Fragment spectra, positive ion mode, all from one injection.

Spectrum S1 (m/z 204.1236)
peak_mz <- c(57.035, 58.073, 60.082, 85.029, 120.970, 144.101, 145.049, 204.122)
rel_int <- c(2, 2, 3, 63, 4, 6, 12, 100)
The ion is C9H18NO4+. Class: Carboxylic acids and derivatives. Retention 0.4 min.
Peaks: 85.029: C4H5O2+ loss of C5H13NO2; 144.101: C7H14NO2+ loss of C2H4O2; 145.049: C6H9O4+ loss of C3H9N; 204.122: C9H18NO4+ (precursor)

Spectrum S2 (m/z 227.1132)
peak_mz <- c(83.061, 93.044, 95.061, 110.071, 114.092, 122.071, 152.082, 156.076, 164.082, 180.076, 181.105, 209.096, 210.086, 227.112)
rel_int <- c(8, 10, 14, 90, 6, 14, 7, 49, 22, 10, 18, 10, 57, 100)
Carnosine, C9H14N4O3, [M+H]+, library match (level 2). SMILES NCCC(O)=NC(Cc1cnc[nH]1)C(=O)O. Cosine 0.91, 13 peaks. Retention 0.4 min.
Peaks: 83.061: C4H7N2+ (*Cc1cnc[nH]1); 93.044: C5H5N2+ loss of C4H10N2O3; 95.061: C5H7N2+ loss of C4H8N2O3; 110.071: C5H8N3+ histidine immonium; 122.071: C6H8N3+ loss of C3H7NO3; 152.082: C7H10N3O+ loss of C2H5NO2; 156.076: C6H10N3O2+ loss of C3H5NO; 164.082: C8H10N3O+ loss of CH5NO2; 180.076: C8H10N3O2+ loss of CH5NO; 210.086: C9H12N3O3+ loss of NH3; 227.112: C9H15N4O3+ (precursor)

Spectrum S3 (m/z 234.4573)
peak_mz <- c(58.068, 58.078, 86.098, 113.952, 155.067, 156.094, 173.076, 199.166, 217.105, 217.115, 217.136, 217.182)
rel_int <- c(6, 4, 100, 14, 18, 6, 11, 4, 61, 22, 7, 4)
Unassigned. Retention 0.7 min.

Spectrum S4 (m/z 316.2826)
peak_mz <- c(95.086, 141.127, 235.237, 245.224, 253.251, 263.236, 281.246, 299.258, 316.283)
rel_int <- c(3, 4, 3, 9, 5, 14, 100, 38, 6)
Ion C18H38NO3+, likely [M+NH4]+ of C18H34O3; structure open. Class: Fatty Acyls. Retention 1.1 min.
Peaks: 245.224: C18H29+ loss of H9NO3; 253.251: C17H33O+ loss of CH5NO2; 263.236: C18H31O+ loss of 2 H2O + NH3; 281.246: C18H33O2+ loss of H2O + NH3; 299.258: C18H35O3+ loss of NH3; 316.283: C18H38NO3+ (precursor)
Ranked candidates for C18H34O3 [M+NH4]+: 0.19 10-Oxooctadecanoic acid, CCCCCCCCC(=O)CCCCCCCCC(=O)O; 0.13 FA 18:1+1O, CCCCCCCCC1OC1CCCCCCCC(=O)O; 0.10 9-Oxooctadecanoic acid, CCCCCCCCCC(=O)CCCCCCCC(=O)O; 0.03 8-oxo-octadecanoic acid, CCCCCCCCCCC(=O)CCCCCCC(=O)O; 0.03 12-Oxooctadecanoic acid, CCCCCCC(=O)CCCCCCCCCCC(=O)O; 0.52 something else

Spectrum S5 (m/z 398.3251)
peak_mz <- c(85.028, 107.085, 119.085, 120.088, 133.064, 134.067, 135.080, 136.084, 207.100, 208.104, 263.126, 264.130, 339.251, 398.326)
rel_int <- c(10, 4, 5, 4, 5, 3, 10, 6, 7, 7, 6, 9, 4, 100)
acylcarnitine; CAR 16:1; C23H43NO4; [M+H]+. Retention 1.2 min.
Peaks: 85.028: C4H5O2+; 107.085: C8H11+; 119.085: C9H11+; 133.064: C9H9O+; 135.080: C9H11O+; 207.100: C12H15O3+ loss of C11H29NO; 339.251: C20H35O4+ loss of C3H9N; 398.326: C23H44NO4+ (precursor)

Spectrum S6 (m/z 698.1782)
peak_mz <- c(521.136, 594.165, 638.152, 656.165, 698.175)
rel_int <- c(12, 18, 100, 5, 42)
Not annotated. Retention 1.4 min.

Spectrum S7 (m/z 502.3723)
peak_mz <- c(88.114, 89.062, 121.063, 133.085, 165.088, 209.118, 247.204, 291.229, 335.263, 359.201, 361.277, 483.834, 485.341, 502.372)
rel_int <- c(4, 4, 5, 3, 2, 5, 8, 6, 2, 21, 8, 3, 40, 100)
Unknown. Retention 1.4 min.

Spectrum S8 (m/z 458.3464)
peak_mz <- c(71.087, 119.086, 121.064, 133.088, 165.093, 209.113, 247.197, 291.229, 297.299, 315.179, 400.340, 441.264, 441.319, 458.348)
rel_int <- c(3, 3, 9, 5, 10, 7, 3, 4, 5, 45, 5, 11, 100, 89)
Ion C25H48NO6+, likely [M+NH4]+ of C25H44O6; structure open. Retention 1.5 min.
Peaks: 121.064: C8H9O+; 315.179: C16H27O6+ loss of C9H21N; 400.340: C23H46NO4+ loss of C2H2O2; 441.319: C25H45O6+ loss of NH3; 458.348: C25H48NO6+ (precursor)
Ranked candidates for C25H44O6 [M+NH4]+: 0.50 CCCCCCC(C)(C)c1ccc(OCCOCCOCCOCCOCCO)cc1; 0.06 CCCCCCCCCc1ccc(OCCOCCOCCOCCOCCO)cc1; 0.04 CCC(C)CCC(CC)c1ccc(OCCOCCOCCOCCOCCO)cc1; 0.04 CCCCCC(C)(CC)c1ccc(OCCOCCOCCOCCOCCO)cc1; 0.36 something else

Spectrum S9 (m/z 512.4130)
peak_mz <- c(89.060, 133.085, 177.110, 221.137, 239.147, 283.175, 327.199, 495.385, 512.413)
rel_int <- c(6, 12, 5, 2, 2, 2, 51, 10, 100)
Ion C26H58NO8+, likely [M+NH4]+ of C26H54O8; structure open. Retention 1.6 min.
Peaks: 133.085: C6H13O3+; 221.137: C10H21O5+; 327.199: C14H31O8+ loss of C12H27N; 495.385: C26H55O8+ loss of NH3; 512.413: C26H58NO8+ (precursor)
Ranked candidates for C26H54O8 [M+NH4]+: 0.18 Dodecylheptaglycol, CCCCCCCCCCCCOCCOCCOCCOCCOCCOCCOCCO; 0.07 CCCCCCCCCCC(C)OCCOCCOCCOCCOCCOCCOCCO (in silico); 0.06 CCCCCCCC(CCCC)OCCOCCOCCOCCOCCOCCOCCO; 0.69 something else

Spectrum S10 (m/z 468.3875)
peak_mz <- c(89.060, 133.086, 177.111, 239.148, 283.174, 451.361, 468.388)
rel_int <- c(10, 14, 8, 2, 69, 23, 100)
Ion C24H54NO7+, likely [M+NH4]+ of C24H50O7; structure open. Class: Organooxygen compounds. Retention 1.7 min.
Peaks: 283.174: C12H27O7+ loss of C12H27N; 451.361: C24H51O7+ loss of NH3; 468.388: C24H54NO7+ (precursor)
Ranked candidates for C24H50O7 [M+NH4]+: 0.45 Hexaethylene glycol monododecyl ether, CCCCCCCCCCCCOCCOCCOCCOCCOCCOCCO; 0.04 CCCCCCCCCCC(C)OCCOCCOCCOCCOCCOCCO (in silico); 0.03 CCCCCCCC(CCCC)OCCOCCOCCOCCOCCOCCO; 0.48 something else

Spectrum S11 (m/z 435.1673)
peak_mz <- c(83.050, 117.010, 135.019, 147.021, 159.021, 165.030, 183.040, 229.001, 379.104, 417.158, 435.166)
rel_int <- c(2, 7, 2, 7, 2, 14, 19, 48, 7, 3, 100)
Ion C19H33O7P2+, likely [M+H]+ of C19H32O7P2; structure open. Retention 1.9 min.
Peaks: 147.021: C5H8O3P+; 165.030: C5H10O4P+; 229.001: C5H11O6P2+; 417.158: C19H31O6P2+ loss of H2O; 435.166: C19H33O7P2+ (precursor)
Ranked candidates for C19H32O7P2 [M+H]+: 0.20 CC(C)(C)c1ccc(OP2OCC(CO)(COP(O)O)CO2)c(C(C)(C)C)c1 (in silico); 0.80 something else

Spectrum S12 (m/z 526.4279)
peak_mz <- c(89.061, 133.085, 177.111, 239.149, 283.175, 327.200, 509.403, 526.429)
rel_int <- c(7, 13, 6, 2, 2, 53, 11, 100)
Ion C27H60NO8+, likely [M+NH4]+ of C27H56O8; structure open. Retention 2.0 min.
Peaks: 327.200: C14H31O8+ loss of C13H29N; 509.403: C27H57O8+ loss of NH3; 526.429: C27H60NO8+ (precursor)

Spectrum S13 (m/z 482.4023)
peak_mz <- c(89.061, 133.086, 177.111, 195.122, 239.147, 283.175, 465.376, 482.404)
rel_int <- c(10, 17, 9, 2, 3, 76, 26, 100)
Ion C25H56NO7+, likely [M+NH4]+ of C25H52O7; structure open. Retention 2.1 min.
Peaks: 283.175: C12H27O7+ loss of C13H29N; 465.376: C25H53O7+ loss of NH3; 482.404: C25H56NO7+ (precursor)
Ranked candidates for C25H52O7 [M+NH4]+: 0.22 CCCCCCCCCCCCCOCCOCCOCCOCCOCCOCCO; 0.10 CCCCCCCCCCCC(C)OCCOCCOCCOCCOCCOCCO (in silico); 0.68 something else

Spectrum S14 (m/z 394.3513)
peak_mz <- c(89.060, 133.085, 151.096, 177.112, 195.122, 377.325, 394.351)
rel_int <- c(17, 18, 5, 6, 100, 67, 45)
Ion C21H48NO5+, likely [M+NH4]+ of C21H44O5; structure open. Class: Organooxygen compounds. Retention 2.2 min.
Peaks: 151.096: C6H15O4+; 195.122: C8H19O5+ loss of C13H29N; 377.325: C21H45O5+ loss of NH3; 394.351: C21H48NO5+ (precursor)
Ranked candidates for C21H44O5 [M+NH4]+: 0.26 2-[2-[2-(2-tridecoxyethoxy)ethoxy]ethoxy]ethanol, CCCCCCCCCCCCCOCCOCCOCCOCCO; 0.03 2-[2-[2-[2-(11-methyldodecoxy)ethoxy]ethoxy]ethoxy]ethanol, CC(C)CCCCCCCCCCOCCOCCOCCOCCO; 0.71 something else

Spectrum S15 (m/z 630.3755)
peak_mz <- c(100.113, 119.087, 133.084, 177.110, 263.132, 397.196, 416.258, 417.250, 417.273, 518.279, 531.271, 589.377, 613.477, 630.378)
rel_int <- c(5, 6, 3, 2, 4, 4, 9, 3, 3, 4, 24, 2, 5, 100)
Unknown. Retention 2.3 min.

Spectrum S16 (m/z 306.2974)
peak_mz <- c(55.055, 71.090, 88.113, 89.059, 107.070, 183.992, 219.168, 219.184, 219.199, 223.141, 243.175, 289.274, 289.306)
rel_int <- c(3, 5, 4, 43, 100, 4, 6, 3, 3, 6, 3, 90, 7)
Ion C17H40NO3+, likely [M+NH4]+ of C17H36O3; structure open. Class: Organooxygen compounds. Retention 2.3 min.
Peaks: 107.070: C4H11O3+ loss of C13H29N; 289.274: C17H37O3+ loss of NH3
Ranked candidates for C17H36O3 [M+NH4]+: 0.44 2-(2-tridecoxyethoxy)ethanol, CCCCCCCCCCCCCOCCOCCO; 0.03 2-[2-(11-methyldodecoxy)ethoxy]ethanol, CC(C)CCCCCCCCCCOCCOCCO; 0.53 something else

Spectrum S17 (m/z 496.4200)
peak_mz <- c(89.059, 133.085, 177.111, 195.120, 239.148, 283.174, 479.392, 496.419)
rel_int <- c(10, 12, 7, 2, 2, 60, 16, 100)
Ion C26H58NO7+, likely [M+NH4]+ of C26H54O7; structure open. Retention 2.5 min.
Peaks: 283.174: C12H27O7+; 479.392: C26H55O7+ loss of NH3; 496.419: C26H58NO7+ (precursor)
Ranked candidates for C26H54O7 [M+NH4]+: 0.30 3,6,9,12,15,18-Hexaoxadotriacontan-1-ol, CCCCCCCCCCCCCCOCCOCCOCCOCCOCCOCCO; 0.07 CCCCCCCCCCCCC(C)OCCOCCOCCOCCOCCOCCO (in silico); 0.63 something else

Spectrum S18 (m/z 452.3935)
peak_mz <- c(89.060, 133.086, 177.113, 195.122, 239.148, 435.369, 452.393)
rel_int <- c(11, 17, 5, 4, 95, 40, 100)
Ion C24H54NO6+, likely [M+NH4]+ of C24H50O6; structure open. Retention 2.5 min.
Peaks: 239.148: C10H23O6+; 435.369: C24H51O6+ loss of NH3; 452.393: C24H54NO6+ (precursor)
Ranked candidates for C24H50O6 [M+NH4]+: 0.43 CCCCCCCCCCCCCCOCCOCCOCCOCCOCCO; 0.05 CCCCCCCCCCCCC(C)OCCOCCOCCOCCOCCO (in silico); 0.52 something else

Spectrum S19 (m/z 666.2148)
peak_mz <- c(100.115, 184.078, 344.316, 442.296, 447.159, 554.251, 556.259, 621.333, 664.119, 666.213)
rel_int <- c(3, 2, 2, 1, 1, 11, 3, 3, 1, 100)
Unassigned. Retention 2.6 min.

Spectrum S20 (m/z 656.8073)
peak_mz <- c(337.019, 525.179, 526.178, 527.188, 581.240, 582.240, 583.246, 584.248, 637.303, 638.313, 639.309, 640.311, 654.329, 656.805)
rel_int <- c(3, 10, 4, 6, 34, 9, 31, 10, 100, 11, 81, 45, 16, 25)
Unassigned. Retention 2.7 min.

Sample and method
Source given for the study: Homo sapiens
Data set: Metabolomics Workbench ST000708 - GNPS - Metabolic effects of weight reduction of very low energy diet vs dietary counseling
